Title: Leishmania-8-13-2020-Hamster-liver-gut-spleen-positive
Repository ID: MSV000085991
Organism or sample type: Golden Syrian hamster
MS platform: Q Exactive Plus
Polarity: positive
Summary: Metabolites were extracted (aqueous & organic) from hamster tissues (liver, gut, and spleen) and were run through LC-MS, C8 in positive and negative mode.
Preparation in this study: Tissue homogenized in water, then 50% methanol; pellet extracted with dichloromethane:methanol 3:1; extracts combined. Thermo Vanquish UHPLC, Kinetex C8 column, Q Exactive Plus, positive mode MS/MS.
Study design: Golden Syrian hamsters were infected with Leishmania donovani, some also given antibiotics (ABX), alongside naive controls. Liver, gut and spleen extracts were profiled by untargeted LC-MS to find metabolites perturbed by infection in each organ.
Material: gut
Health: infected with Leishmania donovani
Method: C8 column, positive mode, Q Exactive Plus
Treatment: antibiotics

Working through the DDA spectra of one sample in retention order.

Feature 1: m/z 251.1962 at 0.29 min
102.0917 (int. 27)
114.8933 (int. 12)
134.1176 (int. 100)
The ion is C11H27N2O4+.
Structure candidates for C11H23NO4 [M+NH4]+, most likely first: tert-butyl N,N-bis(2-methoxyethyl)carbamate, COCCN(CCOC)C(=O)OC(C)(C)C 31% | none of these 69%
Annotated peaks: 102.0917 C5H12NO+ (loss of C6H15NO3) | 134.1176 C6H16NO2+ (loss of C5H11NO2)

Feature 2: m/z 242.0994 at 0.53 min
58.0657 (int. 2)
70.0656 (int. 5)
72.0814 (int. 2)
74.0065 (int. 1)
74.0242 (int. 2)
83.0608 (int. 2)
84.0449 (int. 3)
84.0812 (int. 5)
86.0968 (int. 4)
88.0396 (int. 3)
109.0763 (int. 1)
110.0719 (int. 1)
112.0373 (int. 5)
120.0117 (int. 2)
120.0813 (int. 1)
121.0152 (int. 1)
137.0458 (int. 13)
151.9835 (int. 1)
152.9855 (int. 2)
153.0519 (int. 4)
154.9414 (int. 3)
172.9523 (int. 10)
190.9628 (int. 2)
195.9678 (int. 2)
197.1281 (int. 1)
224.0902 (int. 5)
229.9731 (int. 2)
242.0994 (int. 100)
Ion C9H17NNaO5+, likely [M+Na]+ of C9H17NO5; structure open.
Structure candidates for C9H17NO5 [M+Na]+, most likely first: pantothenic acid, CC(C)(CO)C(O)C(=O)NCCC(=O)O 42% | none of these 58%
Annotated peaks: 58.0657 C3H8N+ (loss of C6H9NaO5) | 70.0656 C4H8N+ (loss of C5H9NaO5) | 72.0814 C4H10N+ (loss of C5H7NaO5) | 74.0242 C2H4NO2+ (loss of C7H13NaO3) | 84.0449 C4H6NO+ (loss of C5H11NaO4) | 84.0812 C5H10N+ (loss of C4H7NaO5) | 86.0968 C5H12N+ (loss of C4H5NaO5) | 88.0396 C3H6NO2+ (loss of C6H11NaO3) | 112.0373 C3H7NNaO2+ (loss of C6H10O3) | 120.0813 C8H10N+ (loss of CH7NaO5) | 153.0519 C6H10NaO3+ (loss of C3H7NO2) | 224.0902 C9H15NNaO4+ (loss of H2O) | 242.0994 C9H17NNaO5+ precursor

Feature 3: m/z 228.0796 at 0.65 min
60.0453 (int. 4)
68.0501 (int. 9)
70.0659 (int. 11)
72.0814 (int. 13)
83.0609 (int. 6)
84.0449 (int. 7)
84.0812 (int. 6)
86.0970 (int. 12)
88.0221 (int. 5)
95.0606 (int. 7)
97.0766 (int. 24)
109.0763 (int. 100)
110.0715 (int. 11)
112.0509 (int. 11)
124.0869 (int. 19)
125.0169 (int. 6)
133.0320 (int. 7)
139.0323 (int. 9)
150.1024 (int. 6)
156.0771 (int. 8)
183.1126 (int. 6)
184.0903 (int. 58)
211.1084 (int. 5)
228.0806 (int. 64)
Ion formula probably C9H14N3O2S+.
Annotated peaks: 60.0453 C2H6NO+ (loss of C7H8N2OS) | 68.0501 C4H6N+ (loss of C5H8N2O2S) | 70.0659 C4H8N+ (loss of C5H6N2O2S) | 72.0814 C4H10N+ (loss of C5H4N2O2S) | 83.0609 C4H7N2+ (loss of C5H7NO2S) | 84.0449 C4H6NO+ (loss of C5H8N2OS) | 84.0812 C5H10N+ (loss of C4H4N2O2S) | 86.0970 C5H12N+ (loss of C4H2N2O2S) | 88.0221 C3H6NS+ (loss of C6H8N2O2) | 95.0606 C5H7N2+ (loss of C4H7NO2S) | 97.0766 C5H9N2+ (loss of C4H5NO2S) | 109.0763 C6H9N2+ (loss of C3H5NO2S) | 110.0715 C5H8N3+ (loss of C4H6O2S) | 112.0509 C4H6N3O+ (loss of C5H8OS) | 124.0869 C6H10N3+ (loss of C3H4O2S) | 125.0169 C5H5N2S+ (loss of C4H9NO2) | 133.0320 C5H9O2S+ (loss of C4H5N3) | 139.0323 C6H7N2S+ (loss of C3H7NO2) | 150.1024 C8H12N3+ (loss of CH2O2S) | 156.0771 C6H10N3O2+ (loss of C3H4S) | 184.0903 C8H14N3S+ (loss of CO2) | 228.0806 C9H14N3O2S+ precursor

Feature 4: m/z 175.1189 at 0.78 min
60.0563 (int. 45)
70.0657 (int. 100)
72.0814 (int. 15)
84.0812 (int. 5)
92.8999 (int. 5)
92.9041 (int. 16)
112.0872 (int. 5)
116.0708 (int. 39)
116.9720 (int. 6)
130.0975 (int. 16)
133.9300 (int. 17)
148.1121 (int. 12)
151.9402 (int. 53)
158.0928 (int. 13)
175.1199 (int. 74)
The ion is C6H15N4O2+. Possibly formed in the source.
Annotated peaks: 70.0657 C4H8N+ (loss of C2H7N3O2) | 72.0814 C4H10N+ (loss of C2H5N3O2) | 84.0812 C5H10N+ (loss of CH5N3O2) | 112.0872 C5H10N3+ (loss of CH5NO2) | 116.0708 C5H10NO2+ (loss of CH5N3) | 130.0975 C5H12N3O+ (loss of CH3NO) | 158.0928 C6H12N3O2+ (loss of NH3) | 175.1199 C6H15N4O2+ precursor

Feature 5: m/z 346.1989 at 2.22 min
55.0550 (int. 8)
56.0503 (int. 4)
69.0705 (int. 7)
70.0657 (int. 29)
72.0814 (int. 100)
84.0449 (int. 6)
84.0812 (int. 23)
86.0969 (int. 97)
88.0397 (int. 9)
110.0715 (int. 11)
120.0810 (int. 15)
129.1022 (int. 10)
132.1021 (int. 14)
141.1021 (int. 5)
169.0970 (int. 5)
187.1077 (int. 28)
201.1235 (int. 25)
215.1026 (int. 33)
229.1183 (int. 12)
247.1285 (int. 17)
Ion C15H28N3O6+, likely [M+H]+ of C15H27N3O6; structure open. Likely class: Polypeptides.
Structure candidates for C15H27N3O6 [M+H]+, most likely first: Val-Asp-Ile, CCC(C)C(NC(=O)C(CC(=O)O)NC(=O)C(N)C(C)C)C(=O)O 9% | Val-Asp-Leu, CC(C)CC(NC(=O)C(CC(=O)O)NC(=O)C(N)C(C)C)C(=O)O 7% | none of these 84%
Annotated peaks: 55.0550 C4H7+ | 56.0503 C3H6N+ | 69.0705 C5H9+ | 70.0657 C4H8N+ | 72.0814 C4H10N+ | 84.0449 C4H6NO+ | 84.0812 C5H10N+ | 86.0969 C5H12N+ | 88.0397 C3H6NO2+ | 110.0715 C5H8N3+ | 120.0810 C8H10N+ | 129.1022 C6H13N2O+ | 132.1021 C6H14NO2+ | 141.1021 C7H13N2O+ | 169.0970 C8H13N2O2+ (loss of C7H15NO4) | 187.1077 C8H15N2O3+ (loss of C7H13NO3) | 201.1235 C9H17N2O3+ (loss of C6H11NO3) | 215.1026 C9H15N2O4+ (loss of C6H13NO2) | 229.1183 C10H17N2O4+ (loss of C5H11NO2) | 247.1285 C10H19N2O5+ (loss of C5H9NO)

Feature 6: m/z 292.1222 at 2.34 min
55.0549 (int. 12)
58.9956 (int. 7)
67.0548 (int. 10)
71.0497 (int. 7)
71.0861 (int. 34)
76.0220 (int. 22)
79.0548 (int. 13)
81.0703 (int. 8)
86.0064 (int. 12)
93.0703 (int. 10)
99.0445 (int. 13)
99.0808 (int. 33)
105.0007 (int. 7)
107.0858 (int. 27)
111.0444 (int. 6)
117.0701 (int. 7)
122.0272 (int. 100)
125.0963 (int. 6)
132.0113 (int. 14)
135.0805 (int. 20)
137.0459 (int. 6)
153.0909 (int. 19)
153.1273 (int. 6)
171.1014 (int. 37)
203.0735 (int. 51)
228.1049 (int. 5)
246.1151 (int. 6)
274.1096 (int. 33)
Ion C12H22NO5S+, likely [M+H]+ of C12H21NO5S; structure open.
Annotated peaks: 55.0549 C4H7+ | 58.9956 C2H3S+ | 67.0548 C5H7+ | 71.0497 C4H7O+ | 71.0861 C5H11+ | 76.0220 C2H6NS+ | 79.0548 C6H7+ | 81.0703 C6H9+ | 86.0064 C3H4NS+ | 93.0703 C7H9+ (loss of C5H13NO5S) | 99.0445 C5H7O2+ (loss of C7H15NO3S) | 99.0808 C6H11O+ (loss of C6H11NO4S) | 105.0007 C3H5O2S+ (loss of C9H17NO3) | 107.0858 C8H11+ (loss of C4H11NO5S) | 111.0444 C6H7O2+ (loss of C6H15NO3S) | 117.0701 C9H9+ (loss of C3H13NO5S) | 122.0272 C3H8NO2S+ (loss of C9H14O3) | 125.0963 C8H13O+ (loss of C4H9NO4S) | 132.0113 C4H6NO2S+ (loss of C8H16O3) | 135.0805 C9H11O+ (loss of C3H11NO4S) | 153.0909 C9H13O2+ (loss of C3H9NO3S) | 153.1273 C10H17O+ (loss of C2H5NO4S) | 171.1014 C9H15O3+ (loss of C3H7NO2S) | 203.0735 C9H15O3S+ (loss of C3H7NO2) | 228.1049 C11H18NO2S+ (loss of CH2O2 + H2O)

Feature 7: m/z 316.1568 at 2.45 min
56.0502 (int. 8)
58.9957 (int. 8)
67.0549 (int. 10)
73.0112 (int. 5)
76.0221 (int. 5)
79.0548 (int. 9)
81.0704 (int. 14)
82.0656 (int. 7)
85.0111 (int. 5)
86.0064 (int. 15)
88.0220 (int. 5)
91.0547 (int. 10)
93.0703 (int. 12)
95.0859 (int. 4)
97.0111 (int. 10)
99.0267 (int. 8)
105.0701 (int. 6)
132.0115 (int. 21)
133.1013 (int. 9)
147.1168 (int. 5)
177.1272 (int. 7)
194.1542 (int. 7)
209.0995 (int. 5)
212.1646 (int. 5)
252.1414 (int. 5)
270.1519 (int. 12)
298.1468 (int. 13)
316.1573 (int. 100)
Ion C15H26NO4S+, likely [M+H]+ of C15H25NO4S; structure open. Likely class: Carboxylic acids and derivatives.
Structure candidates for C15H25NO4S [M+H]+, most likely first: O=C(O)CCCCCCC=CCCC1NC(C(=O)O)CS1 (in silico) 11% | none of these 89%
Annotated peaks: 56.0502 C3H6N+ | 58.9957 C2H3S+ | 67.0549 C5H7+ | 73.0112 C3H5S+ | 76.0221 C2H6NS+ | 79.0548 C6H7+ | 81.0704 C6H9+ | 82.0656 C5H8N+ | 85.0111 C4H5S+ | 86.0064 C3H4NS+ | 88.0220 C3H6NS+ | 91.0547 C7H7+ | 93.0703 C7H9+ | 95.0859 C7H11+ | 97.0111 C5H5S+ | 99.0267 C5H7S+ | 105.0701 C8H9+ | 132.0115 C4H6NO2S+ (loss of C11H20O2) | 133.1013 C10H13+ (loss of C5H13NO4S) | 147.1168 C11H15+ (loss of C4H11NO4S) | 177.1272 C12H17O+ (loss of C3H9NO3S) | 194.1542 C12H20NO+ (loss of C3H6O3S) | 209.0995 C12H17OS+ (loss of C3H9NO3) | 212.1646 C12H22NO2+ (loss of C3H4O2S) | 252.1414 C14H22NOS+ (loss of CH2O2 + H2O) | 270.1519 C14H24NO2S+ (loss of CH2O2) | 298.1468 C15H24NO3S+ (loss of H2O) | 316.1573 C15H26NO4S+ precursor

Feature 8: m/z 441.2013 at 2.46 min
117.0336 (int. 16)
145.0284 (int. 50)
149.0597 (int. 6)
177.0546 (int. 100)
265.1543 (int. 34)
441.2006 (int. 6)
C24H28N2O6, [M+H]+: Diferuloyl putrescine or an isomer (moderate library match). COc1cc(C=CC(=O)NCCCCNC(=O)C=Cc2ccc(O)c(OC)c2)ccc1O.
Annotated peaks: 117.0336 C8H5O+ | 145.0284 C9H5O2+ | 149.0597 C9H9O2+ | 177.0546 C10H9O3+ | 265.1543 C14H21N2O3+ (loss of C10H8O3) | 441.2006 C24H29N2O6+ precursor

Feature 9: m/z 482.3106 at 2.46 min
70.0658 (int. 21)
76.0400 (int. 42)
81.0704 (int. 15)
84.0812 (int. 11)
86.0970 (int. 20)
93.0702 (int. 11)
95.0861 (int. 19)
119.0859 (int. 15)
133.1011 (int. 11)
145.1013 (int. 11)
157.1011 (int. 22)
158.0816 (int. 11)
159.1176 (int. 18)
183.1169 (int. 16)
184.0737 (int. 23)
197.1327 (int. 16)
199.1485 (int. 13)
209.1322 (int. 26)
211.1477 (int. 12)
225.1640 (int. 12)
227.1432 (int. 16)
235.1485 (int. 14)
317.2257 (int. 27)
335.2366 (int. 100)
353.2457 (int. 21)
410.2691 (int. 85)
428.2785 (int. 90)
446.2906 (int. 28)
Ion C26H44NO7+, likely [M+H]+ of C26H43NO7; structure open.
Annotated peaks: 70.0658 C4H8N+ | 76.0400 C2H6NO2+ | 81.0704 C6H9+ | 84.0812 C5H10N+ | 86.0970 C5H12N+ | 93.0702 C7H9+ | 95.0861 C7H11+ | 119.0859 C9H11+ | 133.1011 C10H13+ | 145.1013 C11H13+ | 157.1011 C12H13+ | 158.0816 C7H12NO3+ | 159.1176 C12H15+ | 183.1169 C14H15+ | 184.0737 C9H12O4+• | 197.1327 C15H17+ | 199.1485 C15H19+ | 209.1322 C16H17+ | 211.1477 C16H19+ | 225.1640 C17H21+ | 227.1432 C16H19O+ | 235.1485 C18H19+ | 317.2257 C24H29+ (loss of C2H15NO7) | 335.2366 C24H31O+ (loss of C2H13NO6) | 410.2691 C26H36NO3+ (loss of H8O4) | 446.2906 C26H40NO5+ (loss of 2 H2O)

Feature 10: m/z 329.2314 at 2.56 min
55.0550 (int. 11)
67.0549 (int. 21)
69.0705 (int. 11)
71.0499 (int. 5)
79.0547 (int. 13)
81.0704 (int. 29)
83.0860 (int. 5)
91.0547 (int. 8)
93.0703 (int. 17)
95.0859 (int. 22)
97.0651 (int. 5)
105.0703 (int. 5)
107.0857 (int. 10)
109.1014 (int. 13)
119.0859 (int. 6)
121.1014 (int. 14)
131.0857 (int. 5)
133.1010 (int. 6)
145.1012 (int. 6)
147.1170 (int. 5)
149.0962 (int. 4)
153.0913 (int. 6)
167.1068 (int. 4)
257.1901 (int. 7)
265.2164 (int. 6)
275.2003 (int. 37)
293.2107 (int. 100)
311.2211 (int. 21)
The ion is C18H33O5+. Likely class: Fatty Acyls.
Annotated peaks: 55.0550 C4H7+ | 67.0549 C5H7+ | 69.0705 C5H9+ | 71.0499 C4H7O+ | 79.0547 C6H7+ | 81.0704 C6H9+ | 83.0860 C6H11+ | 91.0547 C7H7+ | 93.0703 C7H9+ | 95.0859 C7H11+ | 97.0651 C6H9O+ | 105.0703 C8H9+ | 107.0857 C8H11+ | 109.1014 C8H13+ | 119.0859 C9H11+ | 121.1014 C9H13+ | 131.0857 C10H11+ (loss of C8H22O5) | 133.1010 C10H13+ (loss of C8H20O5) | 145.1012 C11H13+ (loss of C7H20O5) | 147.1170 C11H15+ (loss of C7H18O5) | 149.0962 C10H13O+ (loss of C8H20O4) | 153.0913 C9H13O2+ (loss of C9H20O3) | 167.1068 C10H15O2+ (loss of C8H18O3) | 257.1901 C18H25O+ (loss of H8O4) | 265.2164 C17H29O2+ (loss of CH2O2 + H2O) | 275.2003 C18H27O2+ (loss of 3 H2O) | 293.2107 C18H29O3+ (loss of 2 H2O) | 311.2211 C18H31O4+ (loss of H2O)

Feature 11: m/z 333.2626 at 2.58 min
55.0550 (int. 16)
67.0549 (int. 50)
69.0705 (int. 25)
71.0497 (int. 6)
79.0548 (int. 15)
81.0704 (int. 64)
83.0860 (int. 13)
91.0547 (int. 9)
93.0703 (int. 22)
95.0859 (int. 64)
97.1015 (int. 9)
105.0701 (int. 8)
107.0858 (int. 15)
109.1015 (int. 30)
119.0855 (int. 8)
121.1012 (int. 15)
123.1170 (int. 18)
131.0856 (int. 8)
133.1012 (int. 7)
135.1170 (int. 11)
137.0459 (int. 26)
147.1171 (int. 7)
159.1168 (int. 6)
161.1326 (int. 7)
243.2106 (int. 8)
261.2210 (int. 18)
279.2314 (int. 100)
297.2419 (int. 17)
Ion C18H37O5+, likely [M+H]+ of C18H36O5; structure open.
Structure candidates for C18H36O5 [M+H]+, most likely first: CCCCCC(O)C(O)CC(O)CCCCCCCCC(=O)O (in silico) 5% | 9,10,13-trihydroxystearic acid, CCCCCC(O)CCC(O)C(O)CCCCCCCC(=O)O 4% | 9,12,13-trihydroxyoctadecanoic acid, CCCCCC(O)C(O)CCC(O)CCCCCCCC(=O)O (in silico) 3% | none of these 88%
Annotated peaks: 55.0550 C4H7+ | 67.0549 C5H7+ | 69.0705 C5H9+ | 71.0497 C4H7O+ | 79.0548 C6H7+ | 81.0704 C6H9+ | 83.0860 C6H11+ | 91.0547 C7H7+ | 93.0703 C7H9+ | 95.0859 C7H11+ | 97.1015 C7H13+ | 105.0701 C8H9+ | 107.0858 C8H11+ | 109.1015 C8H13+ | 119.0855 C9H11+ | 121.1012 C9H13+ | 123.1170 C9H15+ | 131.0856 C10H11+ | 133.1012 C10H13+ | 135.1170 C10H15+ (loss of C8H22O5) | 147.1171 C11H15+ (loss of C7H22O5) | 159.1168 C12H15+ (loss of C6H22O5) | 161.1326 C12H17+ (loss of C6H20O5) | 243.2106 C18H27+ (loss of H10O5) | 261.2210 C18H29O+ (loss of H8O4) | 279.2314 C18H31O2+ (loss of 3 H2O) | 297.2419 C18H33O3+ (loss of 2 H2O)

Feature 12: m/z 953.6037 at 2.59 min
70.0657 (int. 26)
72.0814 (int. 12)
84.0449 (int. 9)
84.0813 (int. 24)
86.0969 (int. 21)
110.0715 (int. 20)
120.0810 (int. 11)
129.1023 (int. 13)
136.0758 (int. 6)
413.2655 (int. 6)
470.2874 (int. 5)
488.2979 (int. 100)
The ion is C52H86N2NaO12+. This ion alone may not settle the call.
Annotated peaks: 70.0657 C4H8N+ | 72.0814 C4H10N+ | 84.0449 C4H6NO+ | 84.0813 C5H10N+ | 86.0969 C5H12N+ | 120.0810 C8H10N+ | 129.1023 C6H13N2O+ | 136.0758 C8H10NO+

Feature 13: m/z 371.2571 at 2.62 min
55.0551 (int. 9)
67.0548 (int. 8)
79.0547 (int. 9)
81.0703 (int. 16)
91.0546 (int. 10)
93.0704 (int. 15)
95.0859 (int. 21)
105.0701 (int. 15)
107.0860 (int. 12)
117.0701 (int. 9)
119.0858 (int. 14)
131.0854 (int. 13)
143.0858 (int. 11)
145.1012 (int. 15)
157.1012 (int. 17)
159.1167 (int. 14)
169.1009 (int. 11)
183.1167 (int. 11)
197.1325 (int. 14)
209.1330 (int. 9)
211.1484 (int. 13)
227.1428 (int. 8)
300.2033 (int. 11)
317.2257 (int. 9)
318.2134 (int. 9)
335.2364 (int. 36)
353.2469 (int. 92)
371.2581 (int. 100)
The ion is C24H35O3+. Likely class: Steroids and steroid derivatives.
Annotated peaks: 55.0551 C4H7+ | 67.0548 C5H7+ | 79.0547 C6H7+ | 81.0703 C6H9+ | 91.0546 C7H7+ | 93.0704 C7H9+ | 95.0859 C7H11+ | 105.0701 C8H9+ | 107.0860 C8H11+ | 117.0701 C9H9+ | 119.0858 C9H11+ | 131.0854 C10H11+ | 143.0858 C11H11+ | 145.1012 C11H13+ | 157.1012 C12H13+ | 159.1167 C12H15+ | 169.1009 C13H13+ | 183.1167 C14H15+ (loss of C10H20O3) | 197.1325 C15H17+ (loss of C9H18O3) | 209.1330 C16H17+ (loss of C8H18O3) | 211.1484 C16H19+ (loss of C8H16O3) | 227.1428 C16H19O+ (loss of C8H16O2) | 317.2257 C24H29+ (loss of 3 H2O) | 335.2364 C24H31O+ (loss of 2 H2O) | 353.2469 C24H33O2+ (loss of H2O) | 371.2581 C24H35O3+ precursor

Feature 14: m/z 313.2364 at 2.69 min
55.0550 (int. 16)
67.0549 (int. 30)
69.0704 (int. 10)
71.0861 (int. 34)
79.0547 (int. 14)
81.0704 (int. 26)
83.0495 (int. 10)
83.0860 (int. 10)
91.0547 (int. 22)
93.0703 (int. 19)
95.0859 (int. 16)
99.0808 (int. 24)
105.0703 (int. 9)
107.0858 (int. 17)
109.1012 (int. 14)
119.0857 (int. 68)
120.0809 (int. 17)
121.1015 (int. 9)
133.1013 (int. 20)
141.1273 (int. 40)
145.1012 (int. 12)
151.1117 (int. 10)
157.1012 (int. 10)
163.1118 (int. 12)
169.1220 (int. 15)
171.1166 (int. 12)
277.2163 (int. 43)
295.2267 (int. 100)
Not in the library, but it fragments like FA 18:3;O offset by +18.0106 = +H2O. (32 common, 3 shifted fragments) Ion formula C18H33O4+. The link is tentative.
Annotated peaks: 55.0550 C4H7+ | 67.0549 C5H7+ | 69.0704 C5H9+ | 71.0861 C5H11+ | 79.0547 C6H7+ | 81.0704 C6H9+ | 83.0495 C5H7O+ | 83.0860 C6H11+ | 91.0547 C7H7+ | 93.0703 C7H9+ | 95.0859 C7H11+ | 99.0808 C6H11O+ | 105.0703 C8H9+ | 107.0858 C8H11+ | 109.1012 C8H13+ | 119.0857 C9H11+ (loss of C9H22O4) | 121.1015 C9H13+ (loss of C9H20O4) | 133.1013 C10H13+ (loss of C8H20O4) | 141.1273 C9H17O+ (loss of C9H16O3) | 145.1012 C11H13+ (loss of C7H20O4) | 151.1117 C10H15O+ (loss of C8H18O3) | 163.1118 C11H15O+ (loss of C7H18O3) | 169.1220 C10H17O2+ (loss of C8H16O2) | 171.1166 C13H15+ (loss of C5H18O4) | 277.2163 C18H29O2+ (loss of 2 H2O) | 295.2267 C18H31O3+ (loss of H2O)

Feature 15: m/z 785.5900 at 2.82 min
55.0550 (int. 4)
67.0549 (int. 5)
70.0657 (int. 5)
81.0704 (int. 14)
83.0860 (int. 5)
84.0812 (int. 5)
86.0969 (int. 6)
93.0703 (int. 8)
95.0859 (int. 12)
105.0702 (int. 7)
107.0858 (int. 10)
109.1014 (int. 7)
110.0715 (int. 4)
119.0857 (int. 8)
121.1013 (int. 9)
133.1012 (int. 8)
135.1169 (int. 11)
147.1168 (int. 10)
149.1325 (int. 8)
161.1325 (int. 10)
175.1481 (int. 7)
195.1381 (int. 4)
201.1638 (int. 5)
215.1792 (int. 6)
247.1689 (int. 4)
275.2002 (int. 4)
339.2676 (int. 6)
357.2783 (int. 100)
The ion is C48H81O8+.
Structure candidates for C24H40O4 [2M+H]+, most likely first: Deoxycholic acid, CC(CCC(=O)O)C1CCC2C3CCC4CC(O)CCC4(C)C3CC(O)C12C 30% | ChenoDeoxyCholic acid, CC(CCC(=O)O)C1CCC2C3C(O)CC4CC(O)CCC4(C)C3CCC12C 4% | none of these 66%
Annotated peaks: 55.0550 C4H7+ | 67.0549 C5H7+ | 81.0704 C6H9+ | 83.0860 C6H11+ | 93.0703 C7H9+ | 95.0859 C7H11+ | 105.0702 C8H9+ | 107.0858 C8H11+ | 109.1014 C8H13+ | 119.0857 C9H11+ | 121.1013 C9H13+ | 133.1012 C10H13+ | 135.1169 C10H15+ | 147.1168 C11H15+ | 149.1325 C11H17+ | 161.1325 C12H17+ | 175.1481 C13H19+ | 195.1381 C12H19O2+ | 201.1638 C15H21+ | 215.1792 C16H23+ | 247.1689 C16H23O2+ | 275.2002 C18H27O2+ | 339.2676 C24H35O+ | 357.2783 C24H37O2+

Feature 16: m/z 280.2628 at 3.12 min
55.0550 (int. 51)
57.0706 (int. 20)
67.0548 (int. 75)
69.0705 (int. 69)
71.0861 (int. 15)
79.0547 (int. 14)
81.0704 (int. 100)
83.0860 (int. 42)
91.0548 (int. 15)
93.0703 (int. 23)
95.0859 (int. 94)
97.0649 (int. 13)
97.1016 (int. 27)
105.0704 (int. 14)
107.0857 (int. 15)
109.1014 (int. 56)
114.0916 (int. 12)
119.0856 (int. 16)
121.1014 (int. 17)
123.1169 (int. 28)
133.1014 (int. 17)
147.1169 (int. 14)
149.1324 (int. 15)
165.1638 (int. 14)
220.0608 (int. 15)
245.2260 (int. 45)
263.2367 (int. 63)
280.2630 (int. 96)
The ion is C18H34NO+. Possibly formed in the source.
Annotated peaks: 55.0550 C4H7+ | 57.0706 C4H9+ | 67.0548 C5H7+ | 69.0705 C5H9+ | 71.0861 C5H11+ | 79.0547 C6H7+ | 81.0704 C6H9+ (loss of C12H25NO) | 83.0860 C6H11+ (loss of C12H23NO) | 91.0548 C7H7+ (loss of C11H27NO) | 93.0703 C7H9+ (loss of C11H25NO) | 95.0859 C7H11+ (loss of C11H23NO) | 97.0649 C6H9O+ (loss of C12H25N) | 97.1016 C7H13+ (loss of C11H21NO) | 105.0704 C8H9+ (loss of C10H25NO) | 107.0857 C8H11+ (loss of C10H23NO) | 109.1014 C8H13+ (loss of C10H21NO) | 114.0916 C6H12NO+ (loss of C12H22) | 119.0856 C9H11+ (loss of C9H23NO) | 121.1014 C9H13+ (loss of C9H21NO) | 123.1169 C9H15+ (loss of C9H19NO) | 133.1014 C10H13+ (loss of C8H21NO) | 147.1169 C11H15+ (loss of C7H19NO) | 149.1324 C11H17+ (loss of C7H17NO) | 165.1638 C12H21+ (loss of C6H13NO) | 245.2260 C18H29+ (loss of H2O + NH3) | 263.2367 C18H31O+ (loss of NH3) | 280.2630 C18H34NO+ precursor

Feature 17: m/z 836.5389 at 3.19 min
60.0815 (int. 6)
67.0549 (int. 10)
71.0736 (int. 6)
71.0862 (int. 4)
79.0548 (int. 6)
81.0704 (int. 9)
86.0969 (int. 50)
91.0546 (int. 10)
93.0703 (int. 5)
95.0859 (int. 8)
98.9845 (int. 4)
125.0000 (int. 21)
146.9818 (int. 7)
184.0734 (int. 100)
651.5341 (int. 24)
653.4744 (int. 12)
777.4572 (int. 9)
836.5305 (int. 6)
The ion is C44H80NNaO10P+. This ion alone may not settle the call.
Annotated peaks: 60.0815 C3H10N+ | 67.0549 C5H7+ | 71.0862 C5H11+ | 79.0548 C6H7+ | 81.0704 C6H9+ | 86.0969 C5H12N+ | 91.0546 C7H7+ | 93.0703 C7H9+ | 95.0859 C7H11+ | 146.9818 C2H5NaO4P+

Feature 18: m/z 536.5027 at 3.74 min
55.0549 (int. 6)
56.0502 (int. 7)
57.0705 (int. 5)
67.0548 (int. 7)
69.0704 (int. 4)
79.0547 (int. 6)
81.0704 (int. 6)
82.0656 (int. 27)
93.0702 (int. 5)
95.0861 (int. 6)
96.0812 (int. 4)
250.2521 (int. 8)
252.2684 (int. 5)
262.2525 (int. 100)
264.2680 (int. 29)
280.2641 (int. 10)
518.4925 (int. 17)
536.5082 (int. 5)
Ion C34H66NO3+, likely [M+H]+ of C34H65NO3; structure open.
Annotated peaks: 55.0549 C4H7+ | 56.0502 C3H6N+ | 57.0705 C4H9+ | 67.0548 C5H7+ | 69.0704 C5H9+ | 79.0547 C6H7+ | 81.0704 C6H9+ | 82.0656 C5H8N+ | 93.0702 C7H9+ | 95.0861 C7H11+ | 96.0812 C6H10N+ | 252.2684 C17H34N+ | 262.2525 C18H32N+ | 264.2680 C18H34N+ | 280.2641 C18H34NO+ | 518.4925 C34H64NO2+ (loss of H2O) | 536.5082 C34H66NO3+ precursor

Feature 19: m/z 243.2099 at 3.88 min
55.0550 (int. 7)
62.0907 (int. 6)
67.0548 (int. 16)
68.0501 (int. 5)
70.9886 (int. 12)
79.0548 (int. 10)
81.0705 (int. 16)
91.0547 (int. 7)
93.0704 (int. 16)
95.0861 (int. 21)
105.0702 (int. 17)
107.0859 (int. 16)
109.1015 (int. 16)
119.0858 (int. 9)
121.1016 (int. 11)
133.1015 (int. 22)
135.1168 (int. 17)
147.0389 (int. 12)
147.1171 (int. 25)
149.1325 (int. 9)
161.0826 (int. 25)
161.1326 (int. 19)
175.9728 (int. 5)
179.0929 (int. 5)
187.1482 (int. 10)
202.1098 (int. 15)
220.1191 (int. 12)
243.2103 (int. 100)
The ion is C18H27+.
Annotated peaks: 55.0550 C4H7+ (loss of C14H20) | 67.0548 C5H7+ (loss of C13H20) | 79.0548 C6H7+ (loss of C12H20) | 81.0705 C6H9+ (loss of C12H18) | 91.0547 C7H7+ (loss of C11H20) | 93.0704 C7H9+ (loss of C11H18) | 95.0861 C7H11+ (loss of C11H16) | 105.0702 C8H9+ (loss of C10H18) | 107.0859 C8H11+ (loss of C10H16) | 109.1015 C8H13+ (loss of C10H14) | 119.0858 C9H11+ (loss of C9H16) | 121.1016 C9H13+ (loss of C9H14) | 133.1015 C10H13+ (loss of C8H14) | 135.1168 C10H15+ (loss of C8H12) | 147.1171 C11H15+ (loss of C7H12) | 149.1325 C11H17+ (loss of C7H10) | 161.1326 C12H17+ (loss of C6H10) | 187.1482 C14H19+ (loss of C4H8) | 243.2103 C18H27+ precursor

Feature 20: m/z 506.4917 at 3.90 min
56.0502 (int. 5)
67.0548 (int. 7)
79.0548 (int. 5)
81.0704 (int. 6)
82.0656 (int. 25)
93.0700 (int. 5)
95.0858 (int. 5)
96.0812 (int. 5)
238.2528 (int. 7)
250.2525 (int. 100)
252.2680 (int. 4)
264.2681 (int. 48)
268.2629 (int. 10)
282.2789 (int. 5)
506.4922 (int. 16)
The ion is C33H64NO2+.
Annotated peaks: 56.0502 C3H6N+ | 67.0548 C5H7+ | 79.0548 C6H7+ | 81.0704 C6H9+ | 82.0656 C5H8N+ | 93.0700 C7H9+ | 95.0858 C7H11+ | 96.0812 C6H10N+ | 238.2528 C16H32N+ | 250.2525 C17H32N+ | 252.2680 C17H34N+ | 264.2681 C18H34N+ | 268.2629 C17H34NO+ | 282.2789 C18H36NO+ | 506.4922 C33H64NO2+ precursor
